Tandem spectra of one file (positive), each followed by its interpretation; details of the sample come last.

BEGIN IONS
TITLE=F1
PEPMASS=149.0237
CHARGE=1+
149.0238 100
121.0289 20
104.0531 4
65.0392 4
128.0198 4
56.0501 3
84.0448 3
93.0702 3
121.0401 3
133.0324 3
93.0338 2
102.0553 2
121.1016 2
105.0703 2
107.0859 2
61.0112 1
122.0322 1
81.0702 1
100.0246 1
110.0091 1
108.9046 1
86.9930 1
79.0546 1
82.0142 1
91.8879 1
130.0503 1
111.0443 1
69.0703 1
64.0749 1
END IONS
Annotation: The ion is C8H5O3+. (p = 1.00). Eluted at 343 s.
Assigned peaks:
  m/z 65.0392 C5H5+ (loss of C3O3)
  m/z 93.0338 C6H5O+ (loss of C2O2)
  m/z 121.0289 C7H5O2+ (loss of CO)
  m/z 149.0238 C8H5O3+ (precursor)

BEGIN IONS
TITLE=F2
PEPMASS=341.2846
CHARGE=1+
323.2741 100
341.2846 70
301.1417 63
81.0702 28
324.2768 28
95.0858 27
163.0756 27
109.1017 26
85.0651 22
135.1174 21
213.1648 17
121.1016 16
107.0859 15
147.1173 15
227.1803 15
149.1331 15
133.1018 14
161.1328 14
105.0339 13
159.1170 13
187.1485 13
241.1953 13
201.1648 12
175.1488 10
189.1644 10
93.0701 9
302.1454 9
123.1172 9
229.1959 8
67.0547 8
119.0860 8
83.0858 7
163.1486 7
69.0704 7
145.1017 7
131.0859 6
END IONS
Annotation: The ion is C24H37O+. Class: Steroids and steroid derivatives. (p = 1.00). Eluted at 343 s.
Candidates, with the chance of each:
  CC(CCC=O)C1CCC2C3CCC4CC(O)CCC4(C)C3=CCC12C as [M+H-H2O]+ (0.04)
  CC(=O)CCCC1CCC2C3CC=C4CC(O)CCC4(C)C3CCC12C as [M+H-H2O]+ (0.03)
  Lithocholic acid, CC(CCC(=O)O)C1CCC2C3CCC4CC(O)CCC4(C)C3CCC12C as [M+H-2H2O]+ (0.03)
  other (0.90)
Assigned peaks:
  m/z 67.0547 C5H7+
  m/z 69.0704 C5H9+
  m/z 81.0702 C6H9+
  m/z 83.0858 C6H11+
  m/z 85.0651 C5H9O+
  m/z 93.0701 C7H9+
  m/z 95.0858 C7H11+
  m/z 105.0339 C7H5O+
  m/z 107.0859 C8H11+
  m/z 109.1017 C8H13+
  m/z 119.0860 C9H11+
  m/z 121.1016 C9H13+
  m/z 123.1172 C9H15+
  m/z 131.0859 C10H11+
  m/z 133.1018 C10H13+
  m/z 135.1174 C10H15+
  m/z 145.1017 C11H13+
  m/z 147.1173 C11H15+
  m/z 149.1331 C11H17+
  m/z 159.1170 C12H15+
  m/z 161.1328 C12H17+
  m/z 163.1486 C12H19+
  m/z 175.1488 C13H19+
  m/z 187.1485 C14H19+
  m/z 189.1644 C14H21+
  m/z 201.1648 C15H21+
  m/z 213.1648 C16H21+
  m/z 227.1803 C17H23+
  m/z 229.1959 C17H25+
  m/z 241.1953 C18H25+
  m/z 323.2741 C24H35+ (loss of H2O)
  m/z 341.2846 C24H37O+ (precursor)

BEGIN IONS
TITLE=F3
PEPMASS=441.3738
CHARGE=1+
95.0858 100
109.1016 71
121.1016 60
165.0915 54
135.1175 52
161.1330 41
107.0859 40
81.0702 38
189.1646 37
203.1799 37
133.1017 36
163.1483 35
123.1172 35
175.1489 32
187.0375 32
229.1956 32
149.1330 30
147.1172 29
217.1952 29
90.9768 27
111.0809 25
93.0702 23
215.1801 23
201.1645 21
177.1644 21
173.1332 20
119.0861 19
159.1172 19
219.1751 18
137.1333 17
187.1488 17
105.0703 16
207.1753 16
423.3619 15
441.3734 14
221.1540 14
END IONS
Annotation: The ion is C30H49O2+. Class: Prenol lipids. (p = 1.00). Eluted at 360 s.
Assigned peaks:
  m/z 81.0702 C6H9+
  m/z 93.0702 C7H9+
  m/z 95.0858 C7H11+
  m/z 105.0703 C8H9+
  m/z 107.0859 C8H11+
  m/z 109.1016 C8H13+
  m/z 111.0809 C7H11O+
  m/z 119.0861 C9H11+
  m/z 121.1016 C9H13+
  m/z 123.1172 C9H15+
  m/z 133.1017 C10H13+
  m/z 135.1175 C10H15+
  m/z 137.1333 C10H17+
  m/z 147.1172 C11H15+
  m/z 149.1330 C11H17+
  m/z 159.1172 C12H15+
  m/z 161.1330 C12H17+
  m/z 163.1483 C12H19+
  m/z 165.0915 C10H13O2+
  m/z 173.1332 C13H17+
  m/z 175.1489 C13H19+
  m/z 177.1644 C13H21+
  m/z 187.1488 C14H19+
  m/z 189.1646 C14H21+
  m/z 201.1645 C15H21+
  m/z 203.1799 C15H23+
  m/z 207.1753 C14H23O+
  m/z 215.1801 C16H23+
  m/z 217.1952 C16H25+
  m/z 219.1751 C15H23O+
  m/z 221.1540 C14H21O2+
  m/z 229.1956 C17H25+
  m/z 441.3734 C30H49O2+ (precursor)

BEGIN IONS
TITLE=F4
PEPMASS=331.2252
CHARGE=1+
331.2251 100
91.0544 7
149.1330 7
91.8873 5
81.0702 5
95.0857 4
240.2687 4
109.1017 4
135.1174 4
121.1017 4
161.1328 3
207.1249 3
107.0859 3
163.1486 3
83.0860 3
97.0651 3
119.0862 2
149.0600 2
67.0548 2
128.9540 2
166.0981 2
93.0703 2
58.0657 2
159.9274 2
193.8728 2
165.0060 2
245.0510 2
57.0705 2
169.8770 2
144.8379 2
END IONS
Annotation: The ion is C19H32NaO3+. This ion alone may not settle the call. (p = 0.97). Eluted at 386 s.
Assigned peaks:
  m/z 57.0705 C4H9+
  m/z 67.0548 C5H7+
  m/z 81.0702 C6H9+
  m/z 83.0860 C6H11+
  m/z 91.0544 C7H7+
  m/z 93.0703 C7H9+
  m/z 95.0857 C7H11+
  m/z 97.0651 C6H9O+
  m/z 107.0859 C8H11+
  m/z 109.1017 C8H13+
  m/z 119.0862 C9H11+
  m/z 121.1017 C9H13+
  m/z 135.1174 C10H15+
  m/z 149.0600 C9H9O2+
  m/z 149.1330 C11H17+
  m/z 161.1328 C12H17+
  m/z 163.1486 C12H19+
  m/z 331.2251 C19H32NaO3+ (precursor)

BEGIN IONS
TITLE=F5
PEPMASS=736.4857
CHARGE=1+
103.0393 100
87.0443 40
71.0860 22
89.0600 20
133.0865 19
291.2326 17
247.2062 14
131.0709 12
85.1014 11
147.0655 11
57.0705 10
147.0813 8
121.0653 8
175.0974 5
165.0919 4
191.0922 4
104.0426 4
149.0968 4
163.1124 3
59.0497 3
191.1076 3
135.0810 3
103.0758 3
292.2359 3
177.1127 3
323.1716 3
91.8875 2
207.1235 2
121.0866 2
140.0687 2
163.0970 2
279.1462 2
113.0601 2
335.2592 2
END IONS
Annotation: Likely formula C37H66O13 ([M+NH4]+, ion C37H70NO13+). Class: Phenol ethers. (p = 0.99). Eluted at 345 s.
Candidates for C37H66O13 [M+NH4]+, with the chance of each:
  CCCCCCCCCc1ccc(OCCOCCOCCOCCOCCOCCOCCOCCOCCOCCOCC(=O)O)cc1 (0.45)
  CCC(C)CCC(CC)c1ccc(OCCOCCOCCOCCOCCOCCOCCOCCOCCOCCOCC(=O)O)cc1 (0.07)
  other (0.48)
Assigned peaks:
  m/z 57.0705 C4H9+
  m/z 71.0860 C5H11+
  m/z 85.1014 C6H13+
  m/z 87.0443 C4H7O2+
  m/z 89.0600 C4H9O2+
  m/z 103.0393 C4H7O3+
  m/z 121.0653 C8H9O+
  m/z 131.0709 C6H11O3+
  m/z 133.0865 C6H13O3+
  m/z 147.0655 C6H11O4+
  m/z 147.0813 C10H11O+
  m/z 165.0919 C10H13O2+
  m/z 175.0974 C8H15O4+
  m/z 247.2062 C17H27O+
  m/z 291.2326 C19H31O2+

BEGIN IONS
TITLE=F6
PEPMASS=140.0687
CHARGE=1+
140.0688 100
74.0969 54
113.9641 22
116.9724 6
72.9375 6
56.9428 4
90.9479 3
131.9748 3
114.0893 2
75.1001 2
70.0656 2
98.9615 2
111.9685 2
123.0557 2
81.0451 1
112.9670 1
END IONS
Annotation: No confident match or formula. Eluted at 361 s.

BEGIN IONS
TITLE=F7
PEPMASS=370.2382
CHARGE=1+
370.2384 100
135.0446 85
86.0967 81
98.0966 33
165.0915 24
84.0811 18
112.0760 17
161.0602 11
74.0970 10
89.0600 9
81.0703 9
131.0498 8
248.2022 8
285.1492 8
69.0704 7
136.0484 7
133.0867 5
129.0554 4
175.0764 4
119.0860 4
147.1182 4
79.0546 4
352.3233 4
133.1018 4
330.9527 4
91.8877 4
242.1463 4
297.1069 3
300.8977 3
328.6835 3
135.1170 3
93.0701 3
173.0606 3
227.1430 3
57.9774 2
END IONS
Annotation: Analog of piperettine (O=C(CCCCC=Cc1ccc2c(c1)OCO2)N1CCCCC1); mass difference +54.0470, +C4H6. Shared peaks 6, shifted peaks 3. So [M+H]+ of C23H31NO3. The link is tentative. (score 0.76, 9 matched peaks). Eluted at 362 s.
Assigned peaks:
  m/z 81.0703 C6H9+
  m/z 84.0811 C5H10N+
  m/z 86.0967 C5H12N+
  m/z 98.0966 C6H12N+
  m/z 112.0760 C6H10NO+
  m/z 135.0446 C8H7O2+
  m/z 135.1170 C10H15+
  m/z 227.1430 C16H19O+
  m/z 248.2022 C16H26NO+
  m/z 285.1492 C18H21O3+ (loss of C5H11N)
  m/z 370.2384 C23H32NO3+ (precursor)

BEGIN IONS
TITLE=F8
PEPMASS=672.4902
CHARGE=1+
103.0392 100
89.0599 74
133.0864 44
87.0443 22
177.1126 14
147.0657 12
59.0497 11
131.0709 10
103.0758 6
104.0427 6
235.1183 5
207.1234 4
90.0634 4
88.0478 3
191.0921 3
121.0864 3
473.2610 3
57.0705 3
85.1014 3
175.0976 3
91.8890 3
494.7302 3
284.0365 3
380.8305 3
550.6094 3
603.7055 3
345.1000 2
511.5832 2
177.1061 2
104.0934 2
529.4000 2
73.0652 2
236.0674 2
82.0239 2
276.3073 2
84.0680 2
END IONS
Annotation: Likely formula C33H66O12 ([M+NH4]+, ion C33H70NO12+). Class: Carboxylic acids and derivatives. (p = 0.98). Eluted at 367 s.
Assigned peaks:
  m/z 59.0497 C3H7O+
  m/z 87.0443 C4H7O2+
  m/z 89.0599 C4H9O2+
  m/z 103.0392 C4H7O3+
  m/z 103.0758 C5H11O2+
  m/z 131.0709 C6H11O3+
  m/z 133.0864 C6H13O3+
  m/z 147.0657 C6H11O4+
  m/z 177.1126 C8H17O4+
  m/z 207.1234 C9H19O5+
  m/z 235.1183 C10H19O6+

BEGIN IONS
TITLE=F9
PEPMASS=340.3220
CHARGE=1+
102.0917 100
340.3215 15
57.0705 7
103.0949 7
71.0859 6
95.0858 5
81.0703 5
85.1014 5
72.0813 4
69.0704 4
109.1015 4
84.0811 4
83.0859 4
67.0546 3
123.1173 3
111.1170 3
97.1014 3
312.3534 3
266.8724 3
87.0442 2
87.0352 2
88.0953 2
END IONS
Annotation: The ion is C21H42NO2+. (p = 1.00). Eluted at 424 s.
Assigned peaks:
  m/z 57.0705 C4H9+
  m/z 69.0704 C5H9+
  m/z 71.0859 C5H11+
  m/z 72.0813 C4H10N+
  m/z 81.0703 C6H9+
  m/z 85.1014 C6H13+
  m/z 95.0858 C7H11+
  m/z 102.0917 C5H12NO+
  m/z 340.3215 C21H42NO2+ (precursor)

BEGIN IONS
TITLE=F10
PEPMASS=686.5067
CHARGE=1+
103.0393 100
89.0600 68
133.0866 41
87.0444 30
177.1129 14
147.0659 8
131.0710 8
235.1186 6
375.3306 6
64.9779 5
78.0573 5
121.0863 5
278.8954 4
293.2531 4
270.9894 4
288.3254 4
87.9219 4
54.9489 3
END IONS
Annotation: Likely formula C34H68O12 ([M+NH4]+, ion C34H72NO12+). Class: Carboxylic acids and derivatives. (p = 0.98). Eluted at 385 s.
Candidates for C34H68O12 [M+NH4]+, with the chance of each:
  CCCCCCCCCCCCCCOCCOCCOCCOCCOCCOCCOCCOCCOCCOCC(=O)O (0.11)
  CCCCCCCCCCOCCOCCOCCOCCOCCOCCOCCOCCOCCOCC(=O)OC(C)(C)C (0.07)
  CCCCCCCCCCCCCCOC(=O)COCCOCCOCCOCCOCCOCCOCCOCCOCCO (in silico) (0.05)
  other (0.77)
Assigned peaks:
  m/z 87.0444 C4H7O2+
  m/z 89.0600 C4H9O2+
  m/z 103.0393 C4H7O3+
  m/z 121.0863 C5H13O3+
  m/z 131.0710 C6H11O3+
  m/z 133.0866 C6H13O3+
  m/z 147.0659 C6H11O4+
  m/z 177.1129 C8H17O4+
  m/z 235.1186 C10H19O6+

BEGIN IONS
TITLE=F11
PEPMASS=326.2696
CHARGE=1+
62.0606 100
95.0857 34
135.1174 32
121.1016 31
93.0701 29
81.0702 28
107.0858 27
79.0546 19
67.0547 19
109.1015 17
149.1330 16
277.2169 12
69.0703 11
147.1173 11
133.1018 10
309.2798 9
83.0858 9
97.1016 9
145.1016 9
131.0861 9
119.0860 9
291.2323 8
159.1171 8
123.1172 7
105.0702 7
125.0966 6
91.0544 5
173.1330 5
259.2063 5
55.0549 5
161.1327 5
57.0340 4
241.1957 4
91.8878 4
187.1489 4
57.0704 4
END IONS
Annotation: The ion is C19H36NO3+. (p = 0.96). Eluted at 378 s.
Assigned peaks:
  m/z 55.0549 C4H7+
  m/z 57.0340 C3H5O+
  m/z 62.0606 C2H8NO+
  m/z 67.0547 C5H7+
  m/z 69.0703 C5H9+
  m/z 79.0546 C6H7+
  m/z 81.0702 C6H9+
  m/z 83.0858 C6H11+
  m/z 91.0544 C7H7+
  m/z 93.0701 C7H9+
  m/z 95.0857 C7H11+
  m/z 97.1016 C7H13+
  m/z 105.0702 C8H9+
  m/z 107.0858 C8H11+
  m/z 109.1015 C8H13+
  m/z 119.0860 C9H11+
  m/z 121.1016 C9H13+
  m/z 123.1172 C9H15+
  m/z 125.0966 C8H13O+
  m/z 131.0861 C10H11+
  m/z 133.1018 C10H13+
  m/z 135.1174 C10H15+
  m/z 145.1016 C11H13+
  m/z 147.1173 C11H15+
  m/z 149.1330 C11H17+
  m/z 159.1171 C12H15+
  m/z 161.1327 C12H17+
  m/z 173.1330 C13H17+
  m/z 241.1957 C18H25+ (loss of CH11NO3)
  m/z 259.2063 C18H27O+ (loss of CH9NO2)
  m/z 277.2169 C18H29O2+ (loss of CH7NO)
  m/z 291.2323 C19H31O2+ (loss of H2O + NH3)

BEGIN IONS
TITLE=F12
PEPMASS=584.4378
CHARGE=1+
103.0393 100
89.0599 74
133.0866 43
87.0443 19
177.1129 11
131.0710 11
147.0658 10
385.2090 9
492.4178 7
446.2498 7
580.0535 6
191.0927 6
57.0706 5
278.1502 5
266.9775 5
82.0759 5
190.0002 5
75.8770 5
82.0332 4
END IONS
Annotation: Likely formula C29H58O10 ([M+NH4]+, ion C29H62NO10+). Class: Carboxylic acids and derivatives. (p = 0.97). Eluted at 371 s.
Candidates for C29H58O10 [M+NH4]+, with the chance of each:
  CCCCCCCCCCCCCOCCOCCOCCOCCOCCOCCOCCOCC(=O)O (0.24)
  other (0.76)
Assigned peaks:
  m/z 57.0706 C4H9+
  m/z 87.0443 C4H7O2+
  m/z 89.0599 C4H9O2+
  m/z 103.0393 C4H7O3+
  m/z 131.0710 C6H11O3+
  m/z 133.0866 C6H13O3+
  m/z 147.0658 C6H11O4+
  m/z 177.1129 C8H17O4+
  m/z 191.0927 C8H15O5+
  m/z 385.2090 C16H33O10+

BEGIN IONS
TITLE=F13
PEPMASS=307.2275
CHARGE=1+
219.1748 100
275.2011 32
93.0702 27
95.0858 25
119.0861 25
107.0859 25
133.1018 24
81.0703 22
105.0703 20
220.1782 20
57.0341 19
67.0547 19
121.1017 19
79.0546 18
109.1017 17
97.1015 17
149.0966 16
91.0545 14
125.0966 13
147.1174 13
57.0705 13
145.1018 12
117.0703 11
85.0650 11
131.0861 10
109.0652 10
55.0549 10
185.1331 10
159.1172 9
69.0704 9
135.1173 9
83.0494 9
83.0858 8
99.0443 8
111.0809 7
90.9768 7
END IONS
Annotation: The ion is C19H31O3+. (p = 1.00). Eluted at 362 s.
Assigned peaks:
  m/z 55.0549 C4H7+
  m/z 57.0341 C3H5O+
  m/z 57.0705 C4H9+
  m/z 67.0547 C5H7+
  m/z 69.0704 C5H9+
  m/z 79.0546 C6H7+
  m/z 81.0703 C6H9+
  m/z 83.0494 C5H7O+
  m/z 83.0858 C6H11+
  m/z 85.0650 C5H9O+
  m/z 91.0545 C7H7+
  m/z 93.0702 C7H9+
  m/z 95.0858 C7H11+
  m/z 97.1015 C7H13+
  m/z 99.0443 C5H7O2+
  m/z 105.0703 C8H9+
  m/z 107.0859 C8H11+
  m/z 109.0652 C7H9O+
  m/z 109.1017 C8H13+
  m/z 111.0809 C7H11O+
  m/z 117.0703 C9H9+
  m/z 119.0861 C9H11+
  m/z 121.1017 C9H13+
  m/z 125.0966 C8H13O+
  m/z 131.0861 C10H11+
  m/z 133.1018 C10H13+
  m/z 135.1173 C10H15+
  m/z 145.1018 C11H13+
  m/z 147.1174 C11H15+
  m/z 149.0966 C10H13O+
  m/z 159.1172 C12H15+
  m/z 219.1748 C15H23O+ (loss of C4H8O2)
  m/z 275.2011 C18H27O2+ (loss of CH4O)

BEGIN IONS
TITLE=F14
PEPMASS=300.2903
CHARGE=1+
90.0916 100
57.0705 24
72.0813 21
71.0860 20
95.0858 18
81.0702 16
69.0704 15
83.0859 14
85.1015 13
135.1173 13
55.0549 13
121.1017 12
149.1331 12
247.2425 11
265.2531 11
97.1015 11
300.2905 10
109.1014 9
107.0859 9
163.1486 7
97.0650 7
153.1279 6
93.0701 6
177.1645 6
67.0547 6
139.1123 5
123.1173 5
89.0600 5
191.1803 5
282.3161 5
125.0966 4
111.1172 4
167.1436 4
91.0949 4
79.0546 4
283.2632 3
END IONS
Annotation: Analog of FA 18:1; mass difference +17.0265, +H3N. (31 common, 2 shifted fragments) That gives C18H38NO2+. The scaffold is a hypothesis. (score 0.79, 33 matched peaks). Eluted at 353 s.
Assigned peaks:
  m/z 55.0549 C4H7+
  m/z 57.0705 C4H9+
  m/z 67.0547 C5H7+
  m/z 69.0704 C5H9+
  m/z 71.0860 C5H11+
  m/z 72.0813 C4H10N+
  m/z 79.0546 C6H7+
  m/z 81.0702 C6H9+
  m/z 83.0859 C6H11+
  m/z 85.1015 C6H13+
  m/z 90.0916 C4H12NO+
  m/z 93.0701 C7H9+
  m/z 95.0858 C7H11+
  m/z 97.0650 C6H9O+
  m/z 97.1015 C7H13+
  m/z 107.0859 C8H11+
  m/z 109.1014 C8H13+
  m/z 111.1172 C8H15+
  m/z 121.1017 C9H13+
  m/z 123.1173 C9H15+
  m/z 125.0966 C8H13O+
  m/z 135.1173 C10H15+
  m/z 139.1123 C9H15O+
  m/z 149.1331 C11H17+
  m/z 153.1279 C10H17O+
  m/z 163.1486 C12H19+
  m/z 247.2425 C18H31+ (loss of 2 H2O + NH3)
  m/z 265.2531 C18H33O+ (loss of H2O + NH3)
  m/z 300.2905 C18H38NO2+ (precursor)

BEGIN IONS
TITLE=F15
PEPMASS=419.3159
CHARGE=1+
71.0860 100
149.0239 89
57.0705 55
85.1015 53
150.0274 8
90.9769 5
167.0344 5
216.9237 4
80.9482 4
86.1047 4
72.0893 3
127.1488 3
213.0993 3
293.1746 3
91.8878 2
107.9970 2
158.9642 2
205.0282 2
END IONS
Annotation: C26H42O4, seen as [M+H]+. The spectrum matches Diisononyl phthalate, CC(C)CCCCCCOC(=O)c1ccccc1C(=O)OCCCCCCC(C)C (MSI level 2). A positional isomer or stereoisomer could give the same spectrum. Class: Benzenoids / Benzene and substituted derivatives. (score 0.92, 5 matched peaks). Eluted at 456 s.
Assigned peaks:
  m/z 57.0705 C4H9+
  m/z 71.0860 C5H11+
  m/z 85.1015 C6H13+
  m/z 149.0239 C8H5O3+

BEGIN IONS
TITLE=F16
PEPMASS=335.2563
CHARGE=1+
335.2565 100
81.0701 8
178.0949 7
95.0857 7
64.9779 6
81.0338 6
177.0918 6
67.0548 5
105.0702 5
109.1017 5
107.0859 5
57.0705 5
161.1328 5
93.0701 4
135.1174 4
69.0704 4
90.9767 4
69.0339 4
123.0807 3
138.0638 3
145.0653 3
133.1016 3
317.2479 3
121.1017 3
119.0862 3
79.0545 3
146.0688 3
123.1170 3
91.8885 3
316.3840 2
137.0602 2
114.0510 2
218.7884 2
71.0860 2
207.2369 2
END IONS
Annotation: The ion is C19H36NaO3+. This ion alone may not settle the call. (p = 0.96). Eluted at 336 s.
Assigned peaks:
  m/z 57.0705 C4H9+
  m/z 67.0548 C5H7+
  m/z 69.0339 C4H5O+
  m/z 69.0704 C5H9+
  m/z 71.0860 C5H11+
  m/z 79.0545 C6H7+
  m/z 81.0338 C5H5O+
  m/z 81.0701 C6H9+
  m/z 93.0701 C7H9+
  m/z 95.0857 C7H11+
  m/z 105.0702 C8H9+
  m/z 107.0859 C8H11+
  m/z 109.1017 C8H13+
  m/z 119.0862 C9H11+
  m/z 121.1017 C9H13+
  m/z 123.0807 C8H11O+
  m/z 123.1170 C9H15+
  m/z 133.1016 C10H13+
  m/z 135.1174 C10H15+
  m/z 161.1328 C12H17+
  m/z 335.2565 C19H36NaO3+ (precursor)

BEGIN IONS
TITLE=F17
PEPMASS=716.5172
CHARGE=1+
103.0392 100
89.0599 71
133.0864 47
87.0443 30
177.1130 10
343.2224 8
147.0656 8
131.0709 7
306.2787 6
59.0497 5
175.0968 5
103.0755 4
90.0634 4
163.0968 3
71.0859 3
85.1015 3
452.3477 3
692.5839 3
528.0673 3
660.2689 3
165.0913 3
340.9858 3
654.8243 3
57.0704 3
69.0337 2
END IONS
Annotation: Likely formula C35H70O13 ([M+NH4]+, ion C35H74NO13+). Class: Carboxylic acids and derivatives. (p = 0.97). Eluted at 366 s.
Candidates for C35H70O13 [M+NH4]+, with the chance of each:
  CCCCCCCCCCCCCOCCOCCOCCOCCOCCOCCOCCOCCOCCOCCOCC(=O)O (0.18)
  CCCCCCCCCCCCCOC(=O)COCCOCCOCCOCCOCCOCCOCCOCCOCCOCCO (in silico) (0.03)
  other (0.79)
Assigned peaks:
  m/z 59.0497 C3H7O+
  m/z 87.0443 C4H7O2+
  m/z 89.0599 C4H9O2+
  m/z 103.0392 C4H7O3+
  m/z 103.0755 C5H11O2+
  m/z 131.0709 C6H11O3+
  m/z 133.0864 C6H13O3+
  m/z 147.0656 C6H11O4+
  m/z 175.0968 C8H15O4+
  m/z 177.1130 C8H17O4+

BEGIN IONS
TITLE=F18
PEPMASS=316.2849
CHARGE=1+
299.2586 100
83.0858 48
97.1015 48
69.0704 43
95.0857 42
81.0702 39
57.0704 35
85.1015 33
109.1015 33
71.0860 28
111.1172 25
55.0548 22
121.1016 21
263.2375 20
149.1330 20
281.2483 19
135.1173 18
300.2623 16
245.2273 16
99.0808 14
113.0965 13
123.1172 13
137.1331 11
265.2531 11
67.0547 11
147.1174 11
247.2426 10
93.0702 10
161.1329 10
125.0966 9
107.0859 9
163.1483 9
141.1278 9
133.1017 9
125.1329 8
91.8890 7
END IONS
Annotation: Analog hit: FA 18:1 amide | [M+H]+ | delta +34.0055 | +H2O2. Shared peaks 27, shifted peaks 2. That gives C18H37NO3 ([M+H]+). Treat the relationship as a lead only. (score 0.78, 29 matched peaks). Eluted at 360 s.
Assigned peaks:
  m/z 55.0548 C4H7+
  m/z 57.0704 C4H9+
  m/z 67.0547 C5H7+
  m/z 69.0704 C5H9+
  m/z 71.0860 C5H11+
  m/z 81.0702 C6H9+
  m/z 83.0858 C6H11+
  m/z 85.1015 C6H13+
  m/z 93.0702 C7H9+
  m/z 95.0857 C7H11+
  m/z 97.1015 C7H13+
  m/z 107.0859 C8H11+
  m/z 109.1015 C8H13+
  m/z 111.1172 C8H15+
  m/z 121.1016 C9H13+
  m/z 123.1172 C9H15+
  m/z 125.0966 C8H13O+
  m/z 125.1329 C9H17+
  m/z 135.1173 C10H15+
  m/z 137.1331 C10H17+
  m/z 149.1330 C11H17+
  m/z 163.1483 C12H19+
  m/z 281.2483 C18H33O2+ (loss of H2O + NH3)
  m/z 299.2586 C18H35O3+ (loss of NH3)

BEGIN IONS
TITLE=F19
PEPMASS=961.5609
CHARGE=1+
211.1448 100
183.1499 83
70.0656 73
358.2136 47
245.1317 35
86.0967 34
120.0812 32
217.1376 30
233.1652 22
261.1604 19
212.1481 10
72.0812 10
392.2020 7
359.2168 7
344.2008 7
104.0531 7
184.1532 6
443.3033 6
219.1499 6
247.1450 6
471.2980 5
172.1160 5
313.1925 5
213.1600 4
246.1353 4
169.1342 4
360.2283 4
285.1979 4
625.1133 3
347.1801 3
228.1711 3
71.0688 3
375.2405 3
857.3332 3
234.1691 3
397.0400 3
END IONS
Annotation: Likely formula C51H76N8O8S ([M+H]+, ion C51H77N8O8S+). Class: Carboxylic acids and derivatives. (p = 0.92). Eluted at 345 s.
Assigned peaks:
  m/z 70.0656 C4H8N+
  m/z 72.0812 C4H10N+
  m/z 86.0967 C5H12N+
  m/z 104.0531 C4H10NS+
  m/z 120.0812 C8H10N+
  m/z 169.1342 C9H17N2O+
  m/z 172.1160 C9H18NS+
  m/z 183.1499 C10H19N2O+
  m/z 213.1600 C11H21N2O2+
  m/z 217.1376 C10H21N2OS+
  m/z 219.1499 C13H19N2O+
  m/z 233.1652 C14H21N2O+
  m/z 344.2008 C16H30N3O3S+

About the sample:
Source: Homo sapiens
MS platform: Q Exactive
Study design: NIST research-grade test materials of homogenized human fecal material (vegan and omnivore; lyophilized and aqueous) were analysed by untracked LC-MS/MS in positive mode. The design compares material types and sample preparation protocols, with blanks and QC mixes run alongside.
Run details: extract: methanol-water (1:1); method: Q Exactive, C18 reverse phase, positive mode; treatment: vegan diet; material form: lyophilized; material: feces
Study: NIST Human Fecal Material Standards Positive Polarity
